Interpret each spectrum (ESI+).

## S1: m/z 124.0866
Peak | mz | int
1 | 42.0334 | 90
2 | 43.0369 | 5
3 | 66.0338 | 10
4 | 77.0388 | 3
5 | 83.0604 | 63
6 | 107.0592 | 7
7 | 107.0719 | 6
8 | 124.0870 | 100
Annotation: Ion formula C6H10N3+; adduct and structure open. Confidence 1.00. tR 559 s.

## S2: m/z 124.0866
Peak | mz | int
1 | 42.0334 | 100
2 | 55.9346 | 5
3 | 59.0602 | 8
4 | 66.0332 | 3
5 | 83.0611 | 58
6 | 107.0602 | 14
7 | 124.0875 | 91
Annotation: Ion formula C6H10N3+; adduct and structure open. Confidence 1.00. tR 556 s.

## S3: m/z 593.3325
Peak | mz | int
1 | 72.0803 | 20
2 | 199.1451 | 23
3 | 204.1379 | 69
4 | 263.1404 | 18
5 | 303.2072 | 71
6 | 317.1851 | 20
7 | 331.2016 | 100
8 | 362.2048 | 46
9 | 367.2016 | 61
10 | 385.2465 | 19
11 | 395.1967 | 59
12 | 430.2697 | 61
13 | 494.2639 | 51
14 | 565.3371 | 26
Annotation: Likely formula C33H44N4O6 ([M+H]+, ion C33H45N4O6+). Class: Carboxylic acids and derivatives. Confidence 0.98. tR 576 s.

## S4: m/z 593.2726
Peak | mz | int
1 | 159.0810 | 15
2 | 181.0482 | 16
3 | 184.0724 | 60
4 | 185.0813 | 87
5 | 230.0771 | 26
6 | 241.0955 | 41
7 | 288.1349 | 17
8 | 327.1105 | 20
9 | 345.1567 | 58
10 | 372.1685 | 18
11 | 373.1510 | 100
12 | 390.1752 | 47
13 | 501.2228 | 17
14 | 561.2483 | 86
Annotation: No annotation. tR 565 s.

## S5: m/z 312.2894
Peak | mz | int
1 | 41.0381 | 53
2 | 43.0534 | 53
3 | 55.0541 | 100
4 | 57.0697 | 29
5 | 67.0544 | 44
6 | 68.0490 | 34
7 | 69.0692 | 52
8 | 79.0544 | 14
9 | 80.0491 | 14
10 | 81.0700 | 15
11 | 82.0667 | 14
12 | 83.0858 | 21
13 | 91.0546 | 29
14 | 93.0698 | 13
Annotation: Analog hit: SPB 18:1;O2 | [M+H]+ | delta +12.0000 | +C. 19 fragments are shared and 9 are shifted. Formula C19H37NO2, [M+H]+. The scaffold is a hypothesis. tR 572 s.

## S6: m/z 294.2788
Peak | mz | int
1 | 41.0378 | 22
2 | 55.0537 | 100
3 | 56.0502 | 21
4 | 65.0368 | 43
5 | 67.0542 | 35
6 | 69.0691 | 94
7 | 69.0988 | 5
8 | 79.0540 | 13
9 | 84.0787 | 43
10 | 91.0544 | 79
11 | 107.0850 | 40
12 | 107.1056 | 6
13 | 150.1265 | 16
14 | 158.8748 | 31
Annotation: Ion formula probably C19H36NO+. Confidence 0.85. tR 574 s.

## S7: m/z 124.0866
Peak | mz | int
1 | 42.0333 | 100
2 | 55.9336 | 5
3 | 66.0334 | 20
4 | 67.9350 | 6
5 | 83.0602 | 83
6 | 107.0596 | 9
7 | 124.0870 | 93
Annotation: Ion formula C6H10N3+; adduct and structure open. Confidence 1.00. tR 543 s.

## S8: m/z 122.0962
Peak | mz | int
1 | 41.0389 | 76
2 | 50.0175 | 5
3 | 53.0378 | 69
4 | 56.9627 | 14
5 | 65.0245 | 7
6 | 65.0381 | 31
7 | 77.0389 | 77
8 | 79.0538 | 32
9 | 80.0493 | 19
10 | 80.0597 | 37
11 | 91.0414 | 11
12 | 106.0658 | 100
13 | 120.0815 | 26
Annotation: Ion formula C8H12N+; adduct and structure open. Class: Pyridines and derivatives. Confidence 1.00. tR 543 s.

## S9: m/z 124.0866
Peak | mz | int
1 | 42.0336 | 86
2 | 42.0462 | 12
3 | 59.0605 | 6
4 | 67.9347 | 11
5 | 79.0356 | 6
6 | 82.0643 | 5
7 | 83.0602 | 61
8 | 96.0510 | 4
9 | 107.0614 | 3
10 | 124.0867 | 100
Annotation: Ion formula C6H10N3+; adduct and structure open. Confidence 1.00. tR 568 s.

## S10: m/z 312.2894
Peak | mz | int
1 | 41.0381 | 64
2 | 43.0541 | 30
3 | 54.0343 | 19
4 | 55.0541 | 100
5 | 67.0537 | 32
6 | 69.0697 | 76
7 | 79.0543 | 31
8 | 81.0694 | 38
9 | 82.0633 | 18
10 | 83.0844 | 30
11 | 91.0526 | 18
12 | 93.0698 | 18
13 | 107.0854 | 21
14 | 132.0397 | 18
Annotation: Level 3: related to SPB 18:1;O2, with +C (+12.0000 Da). 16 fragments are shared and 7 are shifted. Likely C19H37NO2, observed as [M+H]+. The link is tentative. tR 576 s.

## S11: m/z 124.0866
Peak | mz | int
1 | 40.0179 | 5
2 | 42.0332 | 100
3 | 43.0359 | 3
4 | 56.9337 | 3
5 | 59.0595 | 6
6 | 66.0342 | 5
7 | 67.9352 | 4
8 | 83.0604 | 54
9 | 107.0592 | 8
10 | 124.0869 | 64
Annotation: Ion formula C6H10N3+; adduct and structure open. Confidence 1.00. tR 579 s.

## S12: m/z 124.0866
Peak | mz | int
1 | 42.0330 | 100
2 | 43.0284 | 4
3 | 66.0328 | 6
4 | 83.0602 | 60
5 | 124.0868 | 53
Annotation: Ion formula C6H10N3+; adduct and structure open. Confidence 0.98. tR 570 s.

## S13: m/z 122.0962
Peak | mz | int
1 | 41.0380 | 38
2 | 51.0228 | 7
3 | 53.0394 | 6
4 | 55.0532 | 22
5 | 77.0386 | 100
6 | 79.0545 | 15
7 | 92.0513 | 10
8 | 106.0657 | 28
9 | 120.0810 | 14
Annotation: Likely formula C8H11N ([M+H]+, ion C8H12N+). Confidence 0.96. tR 546 s.
Structure candidates for C8H11N [M+H]+, most likely first: 2,4,6-Trimethylpyridine, Cc1cc(C)nc(C)c1 0.28 | 2,3,6-trimethylpyridine, Cc1ccc(C)c(C)n1 0.06 | 2,3,5-Trimethylpyridine, Cc1cnc(C)c(C)c1 0.04 | something else 0.62

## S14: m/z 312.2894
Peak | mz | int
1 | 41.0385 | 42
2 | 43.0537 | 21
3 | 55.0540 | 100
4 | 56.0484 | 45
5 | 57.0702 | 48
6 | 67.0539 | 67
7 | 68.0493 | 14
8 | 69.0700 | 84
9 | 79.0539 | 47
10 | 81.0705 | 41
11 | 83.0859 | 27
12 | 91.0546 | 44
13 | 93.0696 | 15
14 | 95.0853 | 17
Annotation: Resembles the [M+H]+ spectrum of SPB 18:1;O2 (m/z 300.2897); the precursor differs by +C. 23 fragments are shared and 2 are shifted. Likely C19H37NO2, observed as [M+H]+. The link is tentative. tR 574 s.

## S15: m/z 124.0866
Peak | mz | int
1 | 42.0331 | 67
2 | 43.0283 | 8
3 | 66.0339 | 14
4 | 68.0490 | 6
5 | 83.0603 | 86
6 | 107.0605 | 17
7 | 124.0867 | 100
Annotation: Ion formula C6H10N3+; adduct and structure open. Confidence 1.00. tR 571 s.

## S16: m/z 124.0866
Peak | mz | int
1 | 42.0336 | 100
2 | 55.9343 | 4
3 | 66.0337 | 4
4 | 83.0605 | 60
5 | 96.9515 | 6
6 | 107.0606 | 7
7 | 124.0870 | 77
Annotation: Ion formula C6H10N3+; adduct and structure open. Confidence 1.00. tR 577 s.

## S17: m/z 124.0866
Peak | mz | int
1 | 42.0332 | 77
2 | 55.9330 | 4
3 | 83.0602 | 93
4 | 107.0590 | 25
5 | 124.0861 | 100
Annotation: Ion formula C6H10N3+; adduct and structure open. Confidence 1.00. tR 567 s.

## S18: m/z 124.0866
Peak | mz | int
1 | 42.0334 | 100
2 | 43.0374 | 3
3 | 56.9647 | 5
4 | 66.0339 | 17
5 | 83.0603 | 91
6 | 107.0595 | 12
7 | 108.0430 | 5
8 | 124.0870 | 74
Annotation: Ion formula C6H10N3+; adduct and structure open. Confidence 1.00. tR 554 s.

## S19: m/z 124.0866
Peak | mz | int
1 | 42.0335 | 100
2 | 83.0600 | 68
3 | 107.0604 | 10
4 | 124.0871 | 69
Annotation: Ion formula C6H10N3+; adduct and structure open. Confidence 1.00. tR 561 s.

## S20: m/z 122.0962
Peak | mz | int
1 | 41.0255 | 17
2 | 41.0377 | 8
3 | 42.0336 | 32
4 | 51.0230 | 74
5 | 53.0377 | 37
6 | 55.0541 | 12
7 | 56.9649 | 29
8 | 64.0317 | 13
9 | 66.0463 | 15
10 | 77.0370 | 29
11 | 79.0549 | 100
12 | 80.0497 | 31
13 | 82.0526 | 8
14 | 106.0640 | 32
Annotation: Likely formula C8H11N ([M+H]+, ion C8H12N+). Class: Pyridines and derivatives. Confidence 0.94. tR 569 s.
Structure candidates for C8H11N [M+H]+, most likely first: 2,4,6-Trimethylpyridine, Cc1cc(C)nc(C)c1 0.28 | 2,3,6-trimethylpyridine, Cc1ccc(C)c(C)n1 0.06 | 2,3,5-Trimethylpyridine, Cc1cnc(C)c(C)c1 0.04 | something else 0.62

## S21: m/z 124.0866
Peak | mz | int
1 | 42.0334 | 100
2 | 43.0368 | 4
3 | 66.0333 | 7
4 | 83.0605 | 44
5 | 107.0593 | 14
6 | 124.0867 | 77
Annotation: Ion formula C6H10N3+; adduct and structure open. Confidence 1.00. tR 565 s.

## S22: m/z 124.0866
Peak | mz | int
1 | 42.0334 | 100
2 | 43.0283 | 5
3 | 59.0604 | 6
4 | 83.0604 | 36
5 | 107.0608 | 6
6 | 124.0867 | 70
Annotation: Ion formula C6H10N3+; adduct and structure open. Confidence 1.00. tR 550 s.

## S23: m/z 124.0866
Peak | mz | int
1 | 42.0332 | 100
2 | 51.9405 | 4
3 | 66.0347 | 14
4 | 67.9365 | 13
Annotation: Likely formula C6H9N3 ([M+H]+, ion C6H10N3+). Confidence 0.98. tR 565 s.
Structure candidates for C6H9N3 [M+H]+, most likely first: 2,4,6-trimethyl-1,3,5-triazine, Cc1nc(C)nc(C)n1 0.18 | 2-amino-4,6-dimethylpyrimidine, Cc1cc(C)nc(N)n1 0.05 | Cyanomethine, Cc1cc(N)nc(C)n1 0.04 | something else 0.73

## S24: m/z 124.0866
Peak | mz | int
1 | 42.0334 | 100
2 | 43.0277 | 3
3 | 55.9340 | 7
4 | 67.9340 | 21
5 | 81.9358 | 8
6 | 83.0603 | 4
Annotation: Likely formula C6H9N3 ([M+H]+, ion C6H10N3+). Confidence 0.97. tR 572 s.
Structure candidates for C6H9N3 [M+H]+, most likely first: 2,4,6-trimethyl-1,3,5-triazine, Cc1nc(C)nc(C)n1 0.18 | 2-amino-4,6-dimethylpyrimidine, Cc1cc(C)nc(N)n1 0.05 | Cyanomethine, Cc1cc(N)nc(C)n1 0.04 | something else 0.73

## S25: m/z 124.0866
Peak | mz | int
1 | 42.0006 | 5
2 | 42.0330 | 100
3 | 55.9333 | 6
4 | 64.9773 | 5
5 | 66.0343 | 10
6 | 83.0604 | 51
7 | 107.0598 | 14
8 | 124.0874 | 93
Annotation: Ion formula C6H10N3+; adduct and structure open. Confidence 1.00. tR 544 s.

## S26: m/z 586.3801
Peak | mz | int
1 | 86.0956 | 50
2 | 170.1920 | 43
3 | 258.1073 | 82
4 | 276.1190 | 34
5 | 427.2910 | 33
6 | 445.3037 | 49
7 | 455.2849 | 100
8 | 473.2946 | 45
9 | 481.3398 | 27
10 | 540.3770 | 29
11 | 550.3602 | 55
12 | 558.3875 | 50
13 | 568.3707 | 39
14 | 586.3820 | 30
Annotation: Likely formula C28H51N5O8 ([M+H]+, ion C28H52N5O8+). Class: Carboxylic acids and derivatives. Confidence 0.98. tR 566 s.

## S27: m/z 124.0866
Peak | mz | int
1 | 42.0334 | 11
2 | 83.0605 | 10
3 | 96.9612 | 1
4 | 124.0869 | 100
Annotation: Ion formula C6H10N3+; adduct and structure open. Confidence 0.98. tR 560 s.

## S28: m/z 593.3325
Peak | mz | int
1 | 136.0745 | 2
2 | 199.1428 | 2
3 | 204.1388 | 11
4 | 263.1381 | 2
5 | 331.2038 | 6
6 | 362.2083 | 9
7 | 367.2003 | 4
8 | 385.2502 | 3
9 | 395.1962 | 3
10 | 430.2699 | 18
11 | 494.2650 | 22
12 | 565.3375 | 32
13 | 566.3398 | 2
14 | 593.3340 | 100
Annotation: Likely formula C33H44N4O6 ([M+H]+, ion C33H45N4O6+). Confidence 0.95. tR 575 s.

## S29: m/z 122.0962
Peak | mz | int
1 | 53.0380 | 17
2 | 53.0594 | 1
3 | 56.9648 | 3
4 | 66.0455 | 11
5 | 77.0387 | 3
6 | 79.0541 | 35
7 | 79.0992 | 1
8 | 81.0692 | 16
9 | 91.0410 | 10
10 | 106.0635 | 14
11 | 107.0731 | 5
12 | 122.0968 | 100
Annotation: Ion formula C8H12N+; adduct and structure open. Class: Pyridines and derivatives. Confidence 1.00. tR 546 s.

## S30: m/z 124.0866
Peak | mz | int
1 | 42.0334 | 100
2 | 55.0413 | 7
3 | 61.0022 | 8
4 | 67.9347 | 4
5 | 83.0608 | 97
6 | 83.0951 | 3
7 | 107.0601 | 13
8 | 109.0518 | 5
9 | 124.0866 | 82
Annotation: Ion formula C6H10N3+; adduct and structure open. Confidence 1.00. tR 548 s.

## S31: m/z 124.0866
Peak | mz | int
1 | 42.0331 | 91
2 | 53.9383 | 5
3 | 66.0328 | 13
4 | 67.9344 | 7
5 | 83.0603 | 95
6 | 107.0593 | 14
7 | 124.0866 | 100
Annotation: Ion formula C6H10N3+; adduct and structure open. Confidence 1.00. tR 563 s.

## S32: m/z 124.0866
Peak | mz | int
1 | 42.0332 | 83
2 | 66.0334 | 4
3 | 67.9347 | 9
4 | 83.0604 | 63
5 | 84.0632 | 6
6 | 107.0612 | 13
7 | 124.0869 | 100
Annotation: Ion formula C6H10N3+; adduct and structure open. Confidence 1.00. tR 560 s.

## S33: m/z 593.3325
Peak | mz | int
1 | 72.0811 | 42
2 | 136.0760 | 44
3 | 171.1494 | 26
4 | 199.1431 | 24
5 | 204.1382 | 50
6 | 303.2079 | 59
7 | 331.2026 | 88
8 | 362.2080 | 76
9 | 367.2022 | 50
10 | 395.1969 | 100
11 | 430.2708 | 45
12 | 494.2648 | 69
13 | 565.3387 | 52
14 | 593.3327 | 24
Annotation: Likely formula C33H44N4O6 ([M+H]+, ion C33H45N4O6+). Class: Carboxylic acids and derivatives. Confidence 0.98. tR 575 s.

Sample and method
Organism or sample type: Aspergillus section Flavi
Instrument: Agilent Quadrupole Time-of-Flight LC/MS
This injection: extract: isopropanol:ethyl acetate (1:3) with 1% formic acid; medium: Czapek yeast agar (CYA); time: 7 days; material: agar culture plugs
Data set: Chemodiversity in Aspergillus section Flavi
